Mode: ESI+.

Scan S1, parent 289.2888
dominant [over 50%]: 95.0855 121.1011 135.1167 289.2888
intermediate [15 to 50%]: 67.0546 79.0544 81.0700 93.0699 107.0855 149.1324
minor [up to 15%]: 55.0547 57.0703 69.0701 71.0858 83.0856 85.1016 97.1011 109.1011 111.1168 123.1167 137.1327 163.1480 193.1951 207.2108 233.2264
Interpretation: Composition C21H37+; not identified further. Estimated probability 1.00. tR 8.0 min.
Annotated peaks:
289.2888 C21H37+ (precursor)
233.2264 C17H29+ (loss of C4H8)
163.1480 C12H19+
149.1324 C11H17+
135.1167 C10H15+
123.1167 C9H15+
109.1011 C8H13+
107.0855 C8H11+
97.1011 C7H13+
95.0855 C7H11+
93.0699 C7H9+
83.0856 C6H11+
81.0700 C6H9+
79.0544 C6H7+
71.0858 C5H11+
69.0701 C5H9+
67.0546 C5H7+
57.0703 C4H9+
55.0547 C4H7+

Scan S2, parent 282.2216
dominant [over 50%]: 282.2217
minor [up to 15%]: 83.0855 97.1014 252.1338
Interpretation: Composition C20H28N+; not identified further. Estimated probability 0.99. tR 8.2 min.
Annotated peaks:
282.2217 C20H28N+ (precursor)
97.1014 C7H13+
83.0855 C6H11+

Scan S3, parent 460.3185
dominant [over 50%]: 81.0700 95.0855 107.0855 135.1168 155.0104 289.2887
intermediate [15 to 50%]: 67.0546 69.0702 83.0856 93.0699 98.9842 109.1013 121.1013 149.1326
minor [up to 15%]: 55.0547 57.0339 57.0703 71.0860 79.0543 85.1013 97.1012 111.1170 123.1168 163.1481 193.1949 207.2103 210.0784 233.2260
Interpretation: Composition C29H43NNaO2+; not identified further. Another ion of the same compound would help confirm this. Estimated probability 0.96. tR 8.2 min.
Annotated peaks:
289.2887 C21H37+
233.2260 C17H29+
207.2103 C15H27+
193.1949 C14H25+
163.1481 C12H19+
149.1326 C11H17+
135.1168 C10H15+
123.1168 C9H15+
111.1170 C8H15+
109.1013 C8H13+
107.0855 C8H11+
97.1012 C7H13+
95.0855 C7H11+
93.0699 C7H9+
85.1013 C6H13+
83.0856 C6H11+
81.0700 C6H9+
79.0543 C6H7+
71.0860 C5H11+
69.0702 C5H9+
67.0546 C5H7+
57.0703 C4H9+
57.0339 C3H5O+
55.0547 C4H7+

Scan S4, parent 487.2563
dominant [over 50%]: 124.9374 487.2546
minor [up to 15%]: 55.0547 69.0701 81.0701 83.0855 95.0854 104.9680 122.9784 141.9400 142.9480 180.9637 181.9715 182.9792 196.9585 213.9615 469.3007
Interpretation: No annotation. tR 8.3 min.

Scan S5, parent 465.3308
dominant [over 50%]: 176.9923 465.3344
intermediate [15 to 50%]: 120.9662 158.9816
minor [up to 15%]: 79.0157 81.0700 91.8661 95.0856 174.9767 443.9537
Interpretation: Unknown. tR 8.3 min.

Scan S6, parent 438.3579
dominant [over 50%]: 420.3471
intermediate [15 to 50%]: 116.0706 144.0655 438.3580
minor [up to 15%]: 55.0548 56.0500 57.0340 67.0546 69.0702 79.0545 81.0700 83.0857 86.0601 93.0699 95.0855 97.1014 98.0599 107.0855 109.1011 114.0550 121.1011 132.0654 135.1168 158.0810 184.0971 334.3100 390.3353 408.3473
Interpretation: Composition C26H48NO4+; not identified further. Estimated probability 0.99. tR 8.4 min.
Annotated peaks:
438.3580 C26H48NO4+ (precursor)
420.3471 C26H46NO3+ (loss of H2O)
144.0655 C6H10NO3+
116.0706 C5H10NO2+
98.0599 C5H8NO+
95.0855 C7H11+
93.0699 C7H9+
86.0601 C4H8NO+
81.0700 C6H9+
67.0546 C5H7+
57.0340 C3H5O+

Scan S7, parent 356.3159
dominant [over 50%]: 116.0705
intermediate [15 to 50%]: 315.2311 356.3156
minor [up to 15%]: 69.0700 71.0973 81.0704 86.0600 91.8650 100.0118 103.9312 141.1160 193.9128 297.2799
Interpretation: Composition C21H42NO3+; not identified further. Estimated probability 0.96. tR 8.4 min.
Annotated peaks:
356.3156 C21H42NO3+ (precursor)
116.0705 C5H10NO2+
86.0600 C4H8NO+
81.0704 C6H9+
69.0700 C5H9+

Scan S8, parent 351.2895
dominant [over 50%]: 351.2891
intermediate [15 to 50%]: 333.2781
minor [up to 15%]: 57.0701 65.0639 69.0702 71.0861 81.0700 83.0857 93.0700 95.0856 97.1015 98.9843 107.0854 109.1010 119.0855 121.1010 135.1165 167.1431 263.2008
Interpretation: Composition C22H39O3+; not identified further. Estimated probability 1.00. tR 8.6 min.
Annotated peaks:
351.2891 C22H39O3+ (precursor)
333.2781 C22H37O2+ (loss of H2O)
263.2008 C17H27O2+ (loss of C5H12O)
167.1431 C11H19O+
135.1165 C10H15+
119.0855 C9H11+
109.1010 C8H13+
107.0854 C8H11+
97.1015 C7H13+
95.0856 C7H11+
93.0700 C7H9+
83.0857 C6H11+
81.0700 C6H9+
71.0861 C5H11+
69.0702 C5H9+
57.0701 C4H9+

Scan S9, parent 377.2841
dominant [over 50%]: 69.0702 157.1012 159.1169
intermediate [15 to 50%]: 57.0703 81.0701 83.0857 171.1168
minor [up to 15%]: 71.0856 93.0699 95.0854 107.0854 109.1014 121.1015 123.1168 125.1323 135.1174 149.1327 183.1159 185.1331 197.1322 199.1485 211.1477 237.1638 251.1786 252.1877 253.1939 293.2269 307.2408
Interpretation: Tentative composition C27H37O+. Another ion of the same compound would help confirm this. Estimated probability 0.52. tR 8.8 min.
Annotated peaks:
293.2269 C22H29+ (loss of C5H8O)
251.1786 C19H23+
237.1638 C18H21+
211.1477 C16H19+
199.1485 C15H19+
197.1322 C15H17+
185.1331 C14H17+
183.1159 C14H15+
171.1168 C13H15+
159.1169 C12H15+
157.1012 C12H13+
149.1327 C11H17+
135.1174 C10H15+
125.1323 C9H17+
123.1168 C9H15+
109.1014 C8H13+
107.0854 C8H11+
95.0854 C7H11+
93.0699 C7H9+
83.0857 C6H11+
81.0701 C6H9+
71.0856 C5H11+
69.0702 C5H9+
57.0703 C4H9+

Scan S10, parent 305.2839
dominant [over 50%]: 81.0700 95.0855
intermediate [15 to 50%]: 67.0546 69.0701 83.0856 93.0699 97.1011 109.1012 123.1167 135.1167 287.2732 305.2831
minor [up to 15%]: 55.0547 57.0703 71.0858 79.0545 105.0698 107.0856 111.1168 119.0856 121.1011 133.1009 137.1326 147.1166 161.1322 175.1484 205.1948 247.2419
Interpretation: Composition C21H37O+; not identified further. Estimated probability 1.00. tR 8.8 min.
Annotated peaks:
305.2831 C21H37O+ (precursor)
287.2732 C21H35+ (loss of H2O)
247.2419 C18H31+ (loss of C3H6O)
205.1948 C15H25+
175.1484 C13H19+
161.1322 C12H17+
147.1166 C11H15+
137.1326 C10H17+
135.1167 C10H15+
133.1009 C10H13+
123.1167 C9H15+
119.0856 C9H11+
111.1168 C8H15+
109.1012 C8H13+
107.0856 C8H11+
105.0698 C8H9+
97.1011 C7H13+
95.0855 C7H11+
93.0699 C7H9+
83.0856 C6H11+
81.0700 C6H9+
79.0545 C6H7+
71.0858 C5H11+
69.0701 C5H9+
67.0546 C5H7+
57.0703 C4H9+
55.0547 C4H7+

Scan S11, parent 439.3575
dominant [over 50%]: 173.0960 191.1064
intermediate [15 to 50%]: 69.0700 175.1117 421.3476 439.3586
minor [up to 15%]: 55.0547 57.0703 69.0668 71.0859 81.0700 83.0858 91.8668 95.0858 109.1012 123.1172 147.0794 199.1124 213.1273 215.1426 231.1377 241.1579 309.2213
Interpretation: Composition C30H47O2+; not identified further. Estimated probability 1.00. tR 8.8 min.
Candidates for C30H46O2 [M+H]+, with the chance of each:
CC(C)CCCC(C)C1CCC2(C)C3=C(C=CC12C)C1(C)CCC(O)C(C)(C)C1=CC3=O, p=0.05
CC(CCCC(C)C1CCC2C3=C(CCC21C)C1(C)CCC(O)CC1=CC3=O)C1CC1C (in silico), p=0.05
other, p=0.90
Annotated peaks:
439.3586 C30H47O2+ (precursor)
421.3476 C30H45O+ (loss of H2O)
309.2213 C22H29O+
215.1426 C15H19O+
213.1273 C15H17O+
199.1124 C14H15O+
191.1064 C12H15O2+
175.1117 C12H15O+
173.0960 C12H13O+
123.1172 C9H15+
109.1012 C8H13+
95.0858 C7H11+
83.0858 C6H11+
81.0700 C6H9+
71.0859 C5H11+
69.0700 C5H9+
55.0547 C4H7+

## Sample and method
Source given for the study: environmental samples
Mass spectrometer: Q Exactive
Study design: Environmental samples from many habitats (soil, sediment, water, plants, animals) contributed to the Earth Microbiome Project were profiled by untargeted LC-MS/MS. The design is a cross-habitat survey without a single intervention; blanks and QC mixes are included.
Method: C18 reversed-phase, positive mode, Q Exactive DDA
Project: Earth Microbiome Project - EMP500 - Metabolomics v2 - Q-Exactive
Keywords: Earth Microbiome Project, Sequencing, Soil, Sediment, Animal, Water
